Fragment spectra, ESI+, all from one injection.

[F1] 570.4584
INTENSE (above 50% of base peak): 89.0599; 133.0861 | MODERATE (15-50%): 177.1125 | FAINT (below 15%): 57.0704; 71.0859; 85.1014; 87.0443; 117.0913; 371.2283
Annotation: C29H64NO9+; most likely C29H60O9 as [M+NH4]+. No structure assigned. (p = 0.95). Observed at 2.7 min.
Peaks:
m/z 57.0704 C4H9+
m/z 71.0859 C5H11+
m/z 85.1014 C6H13+
m/z 87.0443 C4H7O2+
m/z 89.0599 C4H9O2+
m/z 133.0861 C6H13O3+
m/z 177.1125 C8H17O4+
m/z 371.2283 C16H35O9+
Ranked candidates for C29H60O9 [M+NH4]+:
CCCCCCCCCCCC(C)OCCOCCOCCOCCOCCOCCOCCOCCO (0.26)
CCCCCCCCCCCCCOCCOCCOCCOCCOCCOCCOCCOCCO (0.14)
CCCCCCCCCCC(CC)OCCOCCOCCOCCOCCOCCOCCOCCO (in silico) (0.04)
CCCCCCC(CCCCCC)OCCOCCOCCOCCOCCOCCOCCOCCO (in silico) (0.03)
something else (0.53)

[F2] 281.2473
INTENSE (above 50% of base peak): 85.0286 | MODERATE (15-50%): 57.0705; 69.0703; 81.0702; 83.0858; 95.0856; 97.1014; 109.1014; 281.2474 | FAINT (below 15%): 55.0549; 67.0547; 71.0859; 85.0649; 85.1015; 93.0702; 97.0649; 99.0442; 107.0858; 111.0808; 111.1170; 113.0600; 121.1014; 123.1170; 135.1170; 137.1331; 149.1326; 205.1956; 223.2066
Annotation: C18H33O2+; most likely C18H32O2 as [M+H]+. No structure assigned. (p = 0.71). Observed at 2.8 min.
Peaks:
m/z 55.0549 C4H7+
m/z 57.0705 C4H9+
m/z 67.0547 C5H7+
m/z 69.0703 C5H9+
m/z 71.0859 C5H11+
m/z 81.0702 C6H9+
m/z 83.0858 C6H11+
m/z 85.0286 C4H5O2+
m/z 85.0649 C5H9O+
m/z 85.1015 C6H13+
m/z 93.0702 C7H9+
m/z 95.0856 C7H11+
m/z 97.0649 C6H9O+
m/z 97.1014 C7H13+
m/z 99.0442 C5H7O2+
m/z 107.0858 C8H11+
m/z 109.1014 C8H13+
m/z 111.0808 C7H11O+
m/z 111.1170 C8H15+
m/z 113.0600 C6H9O2+
m/z 121.1014 C9H13+
m/z 123.1170 C9H15+
m/z 135.1170 C10H15+
m/z 137.1331 C10H17+
m/z 149.1326 C11H17+
m/z 205.1956 C15H25+ loss of C3H8O2
m/z 223.2066 C15H27O+ loss of C3H6O
m/z 281.2474 C18H33O2+ precursor
Ranked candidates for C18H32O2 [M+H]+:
CCCCCCCCCCCCC1CC(=O)C=C(C)O1 (in silico) (0.13)
5,5-dihexylcyclohexane-1,3-dione, CCCCCCC1(CCCCCC)CC(=O)CC(=O)C1 (0.07)
something else (0.80)

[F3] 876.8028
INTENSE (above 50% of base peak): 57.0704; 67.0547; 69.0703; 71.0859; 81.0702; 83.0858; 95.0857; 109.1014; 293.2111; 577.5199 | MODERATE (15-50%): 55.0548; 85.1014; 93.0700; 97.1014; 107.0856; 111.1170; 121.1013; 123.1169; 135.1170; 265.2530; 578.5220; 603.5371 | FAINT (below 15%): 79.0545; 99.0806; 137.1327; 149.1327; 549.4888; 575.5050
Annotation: triacylglycerol; TG 52:2; C55H102O6; [M+NH4]+. Observed at 2.8 min.
Peaks:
m/z 55.0548 C4H7+
m/z 57.0704 C4H9+
m/z 67.0547 C5H7+
m/z 69.0703 C5H9+
m/z 71.0859 C5H11+
m/z 79.0545 C6H7+
m/z 81.0702 C6H9+
m/z 83.0858 C6H11+
m/z 85.1014 C6H13+
m/z 93.0700 C7H9+
m/z 95.0857 C7H11+
m/z 97.1014 C7H13+
m/z 99.0806 C6H11O+
m/z 107.0856 C8H11+
m/z 109.1014 C8H13+
m/z 111.1170 C8H15+
m/z 121.1013 C9H13+
m/z 123.1169 C9H15+
m/z 135.1170 C10H15+
m/z 137.1327 C10H17+
m/z 149.1327 C11H17+
m/z 265.2530 C18H33O+
m/z 293.2111 C18H29O3+
m/z 549.4888 C35H65O4+
m/z 575.5050 C37H67O4+
m/z 577.5199 C37H69O4+
m/z 603.5371 C39H71O4+

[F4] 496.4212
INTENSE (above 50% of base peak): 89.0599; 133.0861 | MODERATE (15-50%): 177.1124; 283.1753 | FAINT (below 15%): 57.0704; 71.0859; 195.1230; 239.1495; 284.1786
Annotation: C26H58NO7+; most likely C26H54O7 as [M+NH4]+. No structure assigned. Likely class: Organooxygen compounds. (p = 0.92). Observed at 2.8 min.
Peaks:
m/z 283.1753 C12H27O7+
Ranked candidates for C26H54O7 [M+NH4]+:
3,6,9,12,15,18-Hexaoxadotriacontan-1-ol, CCCCCCCCCCCCCCOCCOCCOCCOCCOCCOCCO (0.30)
CCCCCCCCCCCCC(C)OCCOCCOCCOCCOCCOCCO (in silico) (0.07)
something else (0.63)

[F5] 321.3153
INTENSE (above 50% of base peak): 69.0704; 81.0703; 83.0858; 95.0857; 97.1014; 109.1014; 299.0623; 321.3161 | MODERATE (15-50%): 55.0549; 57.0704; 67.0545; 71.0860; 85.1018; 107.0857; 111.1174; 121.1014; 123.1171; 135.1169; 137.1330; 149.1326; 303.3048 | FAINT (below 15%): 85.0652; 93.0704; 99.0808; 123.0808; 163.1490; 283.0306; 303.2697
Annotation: The ion is C22H41O+. Likely class: Fatty Acyls. (p = 1.00). Observed at 2.8 min.
Peaks:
m/z 55.0549 C4H7+
m/z 57.0704 C4H9+
m/z 67.0545 C5H7+
m/z 69.0704 C5H9+
m/z 71.0860 C5H11+
m/z 81.0703 C6H9+
m/z 83.0858 C6H11+
m/z 85.0652 C5H9O+
m/z 85.1018 C6H13+
m/z 93.0704 C7H9+
m/z 95.0857 C7H11+
m/z 97.1014 C7H13+
m/z 99.0808 C6H11O+
m/z 107.0857 C8H11+
m/z 109.1014 C8H13+
m/z 111.1174 C8H15+
m/z 121.1014 C9H13+
m/z 123.0808 C8H11O+
m/z 123.1171 C9H15+
m/z 135.1169 C10H15+
m/z 137.1330 C10H17+
m/z 149.1326 C11H17+
m/z 163.1490 C12H19+
m/z 303.3048 C22H39+ loss of H2O
m/z 321.3161 C22H41O+ precursor

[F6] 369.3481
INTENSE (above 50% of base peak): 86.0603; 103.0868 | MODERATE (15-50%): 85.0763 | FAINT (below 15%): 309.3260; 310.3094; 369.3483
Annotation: C22H45N2O2+; most likely C22H44N2O2 as [M+H]+. No structure assigned. (p = 0.98). Observed at 2.8 min.
Peaks:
m/z 85.0763 C4H9N2+
m/z 86.0603 C4H8NO+
m/z 103.0868 C4H11N2O+
m/z 309.3260 C20H41N2+ loss of C2H4O2
m/z 369.3483 C22H45N2O2+ precursor
Ranked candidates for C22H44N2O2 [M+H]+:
CCCCCCCCCCCCCCCCCC(=O)NCCNC(C)=O (in silico) (0.17)
something else (0.83)

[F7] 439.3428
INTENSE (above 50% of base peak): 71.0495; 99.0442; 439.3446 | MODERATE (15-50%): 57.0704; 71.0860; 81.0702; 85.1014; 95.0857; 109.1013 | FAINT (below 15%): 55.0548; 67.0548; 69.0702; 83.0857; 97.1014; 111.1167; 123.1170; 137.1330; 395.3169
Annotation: The ion is C26H47O5+. (p = 0.97). Observed at 2.9 min.
Peaks:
m/z 55.0548 C4H7+
m/z 57.0704 C4H9+
m/z 67.0548 C5H7+
m/z 69.0702 C5H9+
m/z 71.0495 C4H7O+
m/z 71.0860 C5H11+
m/z 81.0702 C6H9+
m/z 83.0857 C6H11+
m/z 85.1014 C6H13+
m/z 95.0857 C7H11+
m/z 97.1014 C7H13+
m/z 99.0442 C5H7O2+
m/z 109.1013 C8H13+
m/z 111.1167 C8H15+
m/z 123.1170 C9H15+
m/z 395.3169 C24H43O4+ loss of C2H4O
m/z 439.3446 C26H47O5+ precursor

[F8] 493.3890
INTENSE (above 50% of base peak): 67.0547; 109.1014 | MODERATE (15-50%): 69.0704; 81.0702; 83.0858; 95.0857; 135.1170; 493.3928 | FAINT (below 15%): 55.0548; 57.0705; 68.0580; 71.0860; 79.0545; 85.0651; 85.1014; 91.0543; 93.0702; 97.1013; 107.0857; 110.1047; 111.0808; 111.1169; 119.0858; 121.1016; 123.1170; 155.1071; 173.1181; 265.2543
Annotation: The ion is C30H53O5+. (p = 0.92). Observed at 2.9 min.
Peaks:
m/z 55.0548 C4H7+
m/z 57.0705 C4H9+
m/z 67.0547 C5H7+
m/z 69.0704 C5H9+
m/z 71.0860 C5H11+
m/z 79.0545 C6H7+
m/z 81.0702 C6H9+
m/z 83.0858 C6H11+
m/z 93.0702 C7H9+
m/z 95.0857 C7H11+
m/z 97.1013 C7H13+
m/z 107.0857 C8H11+
m/z 109.1014 C8H13+
m/z 111.1169 C8H15+
m/z 119.0858 C9H11+
m/z 121.1016 C9H13+
m/z 123.1170 C9H15+
m/z 135.1170 C10H15+
m/z 155.1071 C9H15O2+
m/z 173.1181 C9H17O3+
m/z 493.3928 C30H53O5+ precursor

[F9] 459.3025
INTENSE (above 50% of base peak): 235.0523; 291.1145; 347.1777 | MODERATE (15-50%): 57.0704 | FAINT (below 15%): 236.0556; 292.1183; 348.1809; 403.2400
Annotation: C28H44O3P+; most likely C28H43O3P as [M+H]+. No structure assigned. Likely class: Benzene and substituted derivatives. (p = 0.91). Observed at 3.0 min.
Peaks:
m/z 57.0704 C4H9+
m/z 235.0523 C12H12O3P+
m/z 291.1145 C16H20O3P+
m/z 347.1777 C20H28O3P+
m/z 403.2400 C24H36O3P+ loss of C4H8
Ranked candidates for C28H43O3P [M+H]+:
bis(2,4-ditert-butylphenyl) hydrogen phosphite, CC(C)(C)c1ccc(OP(O)Oc2ccc(C(C)(C)C)cc2C(C)(C)C)c(C(C)(C)C)c1 (0.31)
bis(3,5-ditert-butylphenyl) hydrogen phosphite, CC(C)(C)c1cc(OP(O)Oc2cc(C(C)(C)C)cc(C(C)(C)C)c2)cc(C(C)(C)C)c1 (0.03)
bis(3,4-ditert-butylphenyl) hydrogen phosphite, CC(C)(C)c1ccc(OP(O)Oc2ccc(C(C)(C)C)c(C(C)(C)C)c2)cc1C(C)(C)C (0.03)
something else (0.63)

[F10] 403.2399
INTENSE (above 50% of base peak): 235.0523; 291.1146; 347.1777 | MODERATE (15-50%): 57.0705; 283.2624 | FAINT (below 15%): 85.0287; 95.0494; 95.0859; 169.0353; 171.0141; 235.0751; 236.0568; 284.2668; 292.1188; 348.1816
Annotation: C24H36O3P+; most likely C24H35O3P as [M+H]+. No structure assigned. Likely class: Benzene and substituted derivatives. (p = 0.95). Observed at 3.0 min.
Peaks:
m/z 57.0705 C4H9+
m/z 95.0859 C7H11+
m/z 235.0523 C12H12O3P+
m/z 291.1146 C16H20O3P+
m/z 347.1777 C20H28O3P+ loss of C4H8
Ranked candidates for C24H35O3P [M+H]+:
CC(C)(C)c1ccc(OP(O)Oc2ccc(C(C)(C)C)cc2C(C)(C)C)cc1 (0.12)
CC(C)(C)c1ccc(OP(O)Oc2ccccc2C(C)(C)C)c(C(C)(C)C)c1 (0.09)
CCCCOP(Oc1ccc(C(C)(C)C)cc1)Oc1ccc(C(C)(C)C)cc1 (in silico) (0.04)
something else (0.75)

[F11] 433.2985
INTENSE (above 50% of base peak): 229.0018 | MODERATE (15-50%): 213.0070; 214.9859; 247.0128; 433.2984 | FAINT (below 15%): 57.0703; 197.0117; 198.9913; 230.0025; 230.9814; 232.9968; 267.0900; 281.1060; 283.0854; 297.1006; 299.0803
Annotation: Unassigned. Observed at 3.0 min.

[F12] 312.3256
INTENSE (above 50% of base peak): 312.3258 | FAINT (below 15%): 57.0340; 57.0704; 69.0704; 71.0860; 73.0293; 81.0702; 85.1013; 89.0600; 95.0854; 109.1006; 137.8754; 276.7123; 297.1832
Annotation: The ion is C20H42NO+. (p = 0.94). Observed at 3.0 min.
Peaks:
m/z 57.0340 C3H5O+
m/z 57.0704 C4H9+
m/z 69.0704 C5H9+
m/z 71.0860 C5H11+
m/z 81.0702 C6H9+
m/z 85.1013 C6H13+
m/z 95.0854 C7H11+
m/z 109.1006 C8H13+
m/z 312.3258 C20H42NO+ precursor

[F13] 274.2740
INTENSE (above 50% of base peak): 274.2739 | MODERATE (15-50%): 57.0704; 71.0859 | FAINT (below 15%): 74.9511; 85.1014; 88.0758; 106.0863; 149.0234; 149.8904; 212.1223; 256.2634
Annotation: The ion is C16H36NO2+. (p = 1.00). Observed at 3.0 min.
Peaks:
m/z 57.0704 C4H9+
m/z 71.0859 C5H11+
m/z 85.1014 C6H13+
m/z 88.0758 C4H10NO+
m/z 106.0863 C4H12NO2+
m/z 256.2634 C16H34NO+ loss of H2O
m/z 274.2739 C16H36NO2+ precursor

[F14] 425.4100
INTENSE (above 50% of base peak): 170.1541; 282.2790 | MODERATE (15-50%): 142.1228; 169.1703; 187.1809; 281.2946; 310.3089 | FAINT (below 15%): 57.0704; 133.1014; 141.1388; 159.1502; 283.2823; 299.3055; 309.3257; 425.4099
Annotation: C26H53N2O2+; most likely C26H52N2O2 as [M+H]+. No structure assigned. (p = 0.96). Observed at 3.0 min.
Peaks:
m/z 57.0704 C4H9+
m/z 141.1388 C8H17N2+
m/z 142.1228 C8H16NO+
m/z 169.1703 C10H21N2+
m/z 170.1541 C10H20NO+
m/z 187.1809 C10H23N2O+
m/z 281.2946 C18H37N2+
m/z 282.2790 C18H36NO+
m/z 299.3055 C18H39N2O+
m/z 309.3257 C20H41N2+
m/z 425.4099 C26H53N2O2+ precursor
Ranked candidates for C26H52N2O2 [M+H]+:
CCCCCCCCCCCCCCCC(=O)NCCNC(=O)CCCCCCC (in silico) (0.20)
something else (0.80)

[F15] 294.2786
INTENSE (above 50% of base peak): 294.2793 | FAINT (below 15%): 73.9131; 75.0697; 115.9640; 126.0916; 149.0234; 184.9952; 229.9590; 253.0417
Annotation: Unassigned. Observed at 3.1 min.

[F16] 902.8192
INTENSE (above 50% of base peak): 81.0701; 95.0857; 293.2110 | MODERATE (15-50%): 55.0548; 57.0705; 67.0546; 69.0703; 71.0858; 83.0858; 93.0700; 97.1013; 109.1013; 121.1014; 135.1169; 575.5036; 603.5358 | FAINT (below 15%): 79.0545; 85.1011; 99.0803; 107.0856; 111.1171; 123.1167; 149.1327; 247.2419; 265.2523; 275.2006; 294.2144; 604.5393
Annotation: Level 3: TG 54:3 | C57H104O6 | [M+NH4]+. Observed at 3.1 min.
Peaks:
m/z 55.0548 C4H7+
m/z 57.0705 C4H9+
m/z 67.0546 C5H7+
m/z 69.0703 C5H9+
m/z 71.0858 C5H11+
m/z 79.0545 C6H7+
m/z 81.0701 C6H9+
m/z 83.0858 C6H11+
m/z 85.1011 C6H13+
m/z 93.0700 C7H9+
m/z 95.0857 C7H11+
m/z 97.1013 C7H13+
m/z 99.0803 C6H11O+
m/z 107.0856 C8H11+
m/z 109.1013 C8H13+
m/z 111.1171 C8H15+
m/z 121.1014 C9H13+
m/z 123.1167 C9H15+
m/z 135.1169 C10H15+
m/z 149.1327 C11H17+
m/z 247.2419 C18H31+
m/z 265.2523 C18H33O+
m/z 275.2006 C18H27O2+
m/z 293.2110 C18H29O3+
m/z 575.5036 C37H67O4+
m/z 603.5358 C39H71O4+

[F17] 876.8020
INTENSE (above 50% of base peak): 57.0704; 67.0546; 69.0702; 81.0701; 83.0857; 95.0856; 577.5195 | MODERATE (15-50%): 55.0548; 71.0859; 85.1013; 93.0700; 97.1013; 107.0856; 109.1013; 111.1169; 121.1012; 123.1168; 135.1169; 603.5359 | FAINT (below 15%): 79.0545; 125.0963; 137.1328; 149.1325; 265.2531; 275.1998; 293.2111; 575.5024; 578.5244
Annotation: Lipid: TG 52:2 (C55H102O6, [M+NH4]+). Observed at 3.3 min.
Peaks:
m/z 55.0548 C4H7+
m/z 57.0704 C4H9+
m/z 67.0546 C5H7+
m/z 69.0702 C5H9+
m/z 71.0859 C5H11+
m/z 79.0545 C6H7+
m/z 81.0701 C6H9+
m/z 83.0857 C6H11+
m/z 85.1013 C6H13+
m/z 93.0700 C7H9+
m/z 95.0856 C7H11+
m/z 97.1013 C7H13+
m/z 107.0856 C8H11+
m/z 109.1013 C8H13+
m/z 111.1169 C8H15+
m/z 121.1012 C9H13+
m/z 123.1168 C9H15+
m/z 125.0963 C8H13O+
m/z 135.1169 C10H15+
m/z 137.1328 C10H17+
m/z 149.1325 C11H17+
m/z 265.2531 C18H33O+
m/z 293.2111 C18H29O3+
m/z 575.5024 C37H67O4+
m/z 577.5195 C37H69O4+
m/z 603.5359 C39H71O4+

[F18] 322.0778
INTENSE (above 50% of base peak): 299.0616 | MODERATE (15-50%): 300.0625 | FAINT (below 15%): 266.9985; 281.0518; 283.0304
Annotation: No annotation. Observed at 3.4 min.

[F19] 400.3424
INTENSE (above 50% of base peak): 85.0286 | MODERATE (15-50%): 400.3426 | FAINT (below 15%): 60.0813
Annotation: The ion is C23H46NO4+. Likely class: Fatty Acyls. (p = 1.00). Observed at 3.4 min.
Peaks:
m/z 60.0813 C3H10N+
m/z 85.0286 C4H5O2+
m/z 400.3426 C23H46NO4+ precursor

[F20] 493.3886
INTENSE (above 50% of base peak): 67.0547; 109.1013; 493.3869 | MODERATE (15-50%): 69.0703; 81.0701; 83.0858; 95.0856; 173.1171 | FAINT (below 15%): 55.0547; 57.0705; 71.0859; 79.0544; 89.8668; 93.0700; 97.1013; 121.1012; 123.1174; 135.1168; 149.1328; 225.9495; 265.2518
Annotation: The ion is C30H53O5+. (p = 0.92). Observed at 3.4 min.
Peaks:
m/z 55.0547 C4H7+
m/z 57.0705 C4H9+
m/z 67.0547 C5H7+
m/z 69.0703 C5H9+
m/z 71.0859 C5H11+
m/z 79.0544 C6H7+
m/z 81.0701 C6H9+
m/z 83.0858 C6H11+
m/z 93.0700 C7H9+
m/z 95.0856 C7H11+
m/z 97.1013 C7H13+
m/z 109.1013 C8H13+
m/z 121.1012 C9H13+
m/z 123.1174 C9H15+
m/z 135.1168 C10H15+
m/z 149.1328 C11H17+
m/z 173.1171 C9H17O3+
m/z 493.3869 C30H53O5+ precursor

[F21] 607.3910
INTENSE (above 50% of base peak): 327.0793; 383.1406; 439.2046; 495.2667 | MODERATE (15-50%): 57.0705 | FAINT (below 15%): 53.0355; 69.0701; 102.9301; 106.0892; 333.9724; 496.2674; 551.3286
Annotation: C38H56O4P+; most likely C38H55O4P as [M+H]+. No structure assigned. Likely class: Organic phosphoric acids and derivatives. (p = 0.96). Observed at 3.5 min.
Peaks:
m/z 57.0705 C4H9+
m/z 69.0701 C5H9+
m/z 327.0793 C18H16O4P+
m/z 383.1406 C22H24O4P+
m/z 439.2046 C26H32O4P+
m/z 495.2667 C30H40O4P+
m/z 551.3286 C34H48O4P+ loss of C4H8
Ranked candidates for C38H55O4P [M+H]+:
CC(C)(C)c1ccc(OP(=O)(Oc2ccc(C(C)(C)C)cc2C(C)(C)C)Oc2ccc(C(C)(C)C)cc2C(C)(C)C)cc1 (in silico) (0.15)
(2-tert-butylphenyl) bis(2,4-ditert-butylphenyl) phosphate, CC(C)(C)c1ccc(OP(=O)(Oc2ccccc2C(C)(C)C)Oc2ccc(C(C)(C)C)cc2C(C)(C)C)c(C(C)(C)C)c1 (0.14)
something else (0.71)

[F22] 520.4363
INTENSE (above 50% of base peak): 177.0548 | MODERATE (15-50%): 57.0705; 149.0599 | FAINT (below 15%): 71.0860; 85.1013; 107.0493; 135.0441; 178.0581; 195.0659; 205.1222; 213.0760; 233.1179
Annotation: C32H58NO4+; most likely C32H54O4 as [M+NH4]+. No structure assigned. (p = 0.95). Observed at 3.6 min.
Peaks:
m/z 57.0705 C4H9+
m/z 71.0860 C5H11+
m/z 85.1013 C6H13+
m/z 135.0441 C8H7O2+
m/z 149.0599 C9H9O2+
m/z 177.0548 C10H9O3+
m/z 195.0659 C10H11O4+
m/z 233.1179 C14H17O3+

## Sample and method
MS platform: Q Exactive
Study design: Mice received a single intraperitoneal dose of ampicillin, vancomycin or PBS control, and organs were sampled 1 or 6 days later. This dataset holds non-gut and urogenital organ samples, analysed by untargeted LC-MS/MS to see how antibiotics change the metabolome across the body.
Run type: blank
Study: ABX 3D Mouse Plates 22-28
Tags: 3DMouse
